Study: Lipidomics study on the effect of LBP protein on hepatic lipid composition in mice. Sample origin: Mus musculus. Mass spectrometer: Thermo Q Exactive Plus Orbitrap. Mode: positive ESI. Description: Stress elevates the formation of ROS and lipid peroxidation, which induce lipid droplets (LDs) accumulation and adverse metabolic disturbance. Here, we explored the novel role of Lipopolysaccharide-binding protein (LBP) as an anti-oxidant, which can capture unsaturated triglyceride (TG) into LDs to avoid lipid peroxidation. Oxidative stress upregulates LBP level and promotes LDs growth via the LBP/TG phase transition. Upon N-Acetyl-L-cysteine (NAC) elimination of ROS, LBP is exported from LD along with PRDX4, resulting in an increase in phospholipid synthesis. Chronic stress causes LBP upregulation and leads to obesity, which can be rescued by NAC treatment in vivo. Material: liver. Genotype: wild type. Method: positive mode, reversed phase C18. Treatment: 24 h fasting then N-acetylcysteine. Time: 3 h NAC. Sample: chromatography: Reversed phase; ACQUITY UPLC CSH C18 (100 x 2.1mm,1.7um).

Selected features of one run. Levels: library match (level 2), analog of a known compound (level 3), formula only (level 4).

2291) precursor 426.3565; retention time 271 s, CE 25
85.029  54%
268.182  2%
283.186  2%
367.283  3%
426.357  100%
The ion is C25H48NO4+. Class: Fatty Acyls.

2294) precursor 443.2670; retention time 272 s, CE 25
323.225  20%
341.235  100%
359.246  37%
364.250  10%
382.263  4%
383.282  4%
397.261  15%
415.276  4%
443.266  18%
Unknown.

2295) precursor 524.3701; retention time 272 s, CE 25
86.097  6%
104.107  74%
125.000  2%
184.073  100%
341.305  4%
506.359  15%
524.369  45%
LPC 18:0, C26H54NO7P, [M+H]+; lysophosphatidylcholine by its class-specific fragments.

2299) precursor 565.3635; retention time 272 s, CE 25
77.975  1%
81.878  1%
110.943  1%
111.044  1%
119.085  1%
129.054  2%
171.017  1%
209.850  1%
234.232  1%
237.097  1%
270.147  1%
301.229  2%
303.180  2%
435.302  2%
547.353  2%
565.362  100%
No confident match or formula.

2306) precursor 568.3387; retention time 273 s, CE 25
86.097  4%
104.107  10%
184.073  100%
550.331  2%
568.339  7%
Peaks explained: 184.073 C5H15NO4P+, 104.107 C5H14NO+, 86.097 C5H12N+. Lipid: LPC 22:6 (C30H50NO7P, [M+H]+).

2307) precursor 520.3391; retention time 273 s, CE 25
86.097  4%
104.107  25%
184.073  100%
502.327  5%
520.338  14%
Level 3: LPC 18:2 | C26H50NO7P | [M+H]+.

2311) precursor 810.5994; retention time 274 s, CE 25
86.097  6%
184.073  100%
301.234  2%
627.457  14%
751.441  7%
Main product ions: 184.073 C5H15NO4P+, 86.097 C5H12N+. [M+H]+ of PC 38:4, C46H84NO8P (rule-based lipid annotation).

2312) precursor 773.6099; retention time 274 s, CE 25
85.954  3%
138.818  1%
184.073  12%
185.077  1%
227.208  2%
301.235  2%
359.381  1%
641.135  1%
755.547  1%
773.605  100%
No annotation.

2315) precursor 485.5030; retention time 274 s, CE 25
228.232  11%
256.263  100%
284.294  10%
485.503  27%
C30H65N2O2+ fits the precursor and fragments; [M+H]+ of C30H64N2O2. Structure not assigned.

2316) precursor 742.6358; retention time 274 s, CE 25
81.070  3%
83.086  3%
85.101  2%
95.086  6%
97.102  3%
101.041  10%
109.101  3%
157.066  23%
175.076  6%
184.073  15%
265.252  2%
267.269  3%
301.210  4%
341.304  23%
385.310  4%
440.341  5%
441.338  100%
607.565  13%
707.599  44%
Main product ions: 707.599 C47H79O4+, 441.338 C29H45O3+. DG 18:0_26:6, C47H80O5, [M+NH4]+; diacylglycerol by its class-specific fragments.

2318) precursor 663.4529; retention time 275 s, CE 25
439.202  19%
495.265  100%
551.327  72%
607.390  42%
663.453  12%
Main product ions: 607.390 C38H56O4P+, 551.327 C34H48O4P+, 495.265 C30H40O4P+. Tris(2,4-di-tert-butylphenyl)phosphate, C42H63O4P, [M+H]+, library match (level 2). SMILES CC(C)(C)c1cc(C(C)(C)C)ccc1OP(=O)(Oc1ccc(C(C)(C)C)cc1C(C)(C)C)Oc1ccc(C(C)(C)C)cc1C(C)(C)C. Class: Organic acids and derivatives > Organic phosphoric acids and derivatives.

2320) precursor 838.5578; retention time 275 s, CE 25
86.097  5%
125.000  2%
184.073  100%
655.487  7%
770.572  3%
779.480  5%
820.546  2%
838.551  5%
Fragments: 655.487 C41H68O4P+, 184.073 C5H15NO4P+. The ion is C46H81NO10P+. Class: Glycerophospholipids.

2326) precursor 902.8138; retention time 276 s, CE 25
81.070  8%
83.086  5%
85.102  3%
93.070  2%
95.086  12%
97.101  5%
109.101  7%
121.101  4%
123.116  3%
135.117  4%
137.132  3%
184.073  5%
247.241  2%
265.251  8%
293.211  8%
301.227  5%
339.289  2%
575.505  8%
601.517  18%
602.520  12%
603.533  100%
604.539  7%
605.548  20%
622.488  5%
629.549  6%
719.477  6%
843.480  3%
Fragments: 575.505 C37H67O4+, 293.211 C18H29O3+, 95.086 C7H11+, 81.070 C6H9+. Lipid: TG 54:3 (C57H104O6, [M+NH4]+). Only the total of carbons and double bonds is known.

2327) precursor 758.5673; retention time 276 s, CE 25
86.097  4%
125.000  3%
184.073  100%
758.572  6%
Fragment formulas: 184.073 C5H15NO4P+, 86.097 C5H12N+. Fragments are those of a phosphatidylcholine. Mass fits PC 34:2, C42H80NO8P, as [M+H]+.

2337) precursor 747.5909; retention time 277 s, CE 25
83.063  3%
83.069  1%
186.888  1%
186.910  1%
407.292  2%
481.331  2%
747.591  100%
No annotation.

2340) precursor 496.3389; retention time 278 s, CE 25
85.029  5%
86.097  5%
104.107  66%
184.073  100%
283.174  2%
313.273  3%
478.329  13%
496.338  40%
Main product ions: 478.329 C24H49NO6P+, 184.073 C5H15NO4P+, 104.107 C5H14NO+, 86.097 C5H12N+, 85.029 C4H5O2+. LPC 16:0, C24H50NO7P, [M+H]+; lysophosphatidylcholine by its class-specific fragments.

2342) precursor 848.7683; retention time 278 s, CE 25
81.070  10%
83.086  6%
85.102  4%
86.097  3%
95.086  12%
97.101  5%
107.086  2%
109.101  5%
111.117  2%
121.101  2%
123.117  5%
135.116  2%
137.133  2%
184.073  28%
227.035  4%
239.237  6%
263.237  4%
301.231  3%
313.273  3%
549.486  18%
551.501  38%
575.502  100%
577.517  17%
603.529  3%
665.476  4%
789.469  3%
Fragment formulas: 575.502 C37H67O4+, 95.086 C7H11+. triacylglycerol; TG 50:2; C53H98O6; [M+NH4]+.

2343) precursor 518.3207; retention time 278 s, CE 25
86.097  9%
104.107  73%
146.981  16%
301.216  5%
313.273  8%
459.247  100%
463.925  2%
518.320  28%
Peaks explained: 313.273 C19H37O3+, 146.981 C2H5NaO4P+, 104.107 C5H14NO+, 86.097 C5H12N+. LPC 16:0, C24H50NO7P, [M+Na]+ (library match). (lysophosphatidylcholine)
